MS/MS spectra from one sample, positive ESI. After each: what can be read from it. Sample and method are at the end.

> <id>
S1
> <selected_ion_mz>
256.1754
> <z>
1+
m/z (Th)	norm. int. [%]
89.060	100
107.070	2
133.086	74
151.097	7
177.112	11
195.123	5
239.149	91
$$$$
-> C10H22O6, seen as [M+NH4]+; assigned to pentaethylene glycol, OCCOCCOCCOCCOCCO. Class: Organooxygen compounds. Retention 1.0 min.
Structure candidates for C10H22O6 [M+NH4]+, most likely first: 0.91 pentaethylene glycol, OCCOCCOCCOCCOCCO; 0.09 none of these
Annotated peaks: 239.149 C10H23O6+; 195.123 C8H19O5+ (*OCCOCCOCCOCCO); 177.112 C8H17O4+ (*CCOCCOCCOCCO); 151.097 C6H15O4+ (*OCCOCCOCCO); 133.086 C6H13O3+ (*CCOCCOCCO); 89.060 C4H9O2+ (*CCOCCO)

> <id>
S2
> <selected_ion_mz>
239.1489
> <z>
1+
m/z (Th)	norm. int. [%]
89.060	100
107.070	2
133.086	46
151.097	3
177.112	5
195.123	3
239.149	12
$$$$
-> Composition C10H23O6+; not identified further. Class: Organooxygen compounds. Possibly formed in the source. Retention 1.0 min.
Annotated peaks: 239.149 C10H23O6+ (precursor); 177.112 C8H17O4+; 133.086 C6H13O3+; 89.060 C4H9O2+

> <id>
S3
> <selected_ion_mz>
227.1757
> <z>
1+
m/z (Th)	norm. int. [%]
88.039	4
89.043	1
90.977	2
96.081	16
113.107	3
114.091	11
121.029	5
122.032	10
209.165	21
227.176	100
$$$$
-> Composition C12H23N2O2+; not identified further. Retention 1.0 min.
Annotated peaks: 227.176 C12H23N2O2+ (precursor); 209.165 C12H21N2O+; 121.029 C7H5O2+; 114.091 C6H12NO+; 113.107 C6H13N2+; 96.081 C6H10N+; 88.039 C3H6NO2+

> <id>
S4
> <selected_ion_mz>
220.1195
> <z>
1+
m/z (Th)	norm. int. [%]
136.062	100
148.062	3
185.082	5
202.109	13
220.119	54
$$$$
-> C10H13N5O, seen as [M+H]+; assigned to Zeatin, CC(=CCNc1nc[nH]c2ncnc1-2)CO. Class: Imidazopyrimidines. Retention 1.0 min.
Structure candidates for C10H13N5O [M+H]+, most likely first: 0.93 Zeatin, CC(=CCNc1nc[nH]c2ncnc1-2)CO; 0.07 none of these
Annotated peaks: 220.119 C10H14N5O+ (precursor); 202.109 C10H12N5+; 185.082 C10H9N4+; 136.062 C5H6N5+ protonated adenine

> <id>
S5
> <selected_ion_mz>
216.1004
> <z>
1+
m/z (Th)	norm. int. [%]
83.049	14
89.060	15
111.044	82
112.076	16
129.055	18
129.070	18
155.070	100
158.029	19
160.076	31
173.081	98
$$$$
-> Composition C11H15NNaO2+; not identified further. Another ion of the same compound would help confirm this. Retention 1.0 min.
Annotated peaks: 173.081 C9H12NNaO+•; 160.076 C10H10NO+; 155.070 C9H10NNa+•; 129.070 C10H9+; 129.055 C7H8NNa+•; 112.076 C6H10NO+; 111.044 C6H7O2+; 83.049 C5H7O+

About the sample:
Organism: Amycolatopsis
Acquired on: Q-Exactive
Study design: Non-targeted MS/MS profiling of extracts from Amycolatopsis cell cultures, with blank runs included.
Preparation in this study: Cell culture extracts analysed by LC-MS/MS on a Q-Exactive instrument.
Material: cell culture extract
Method: Q-Exactive LC-MS/MS
Title: Amycolatopsis Extracts
Accession: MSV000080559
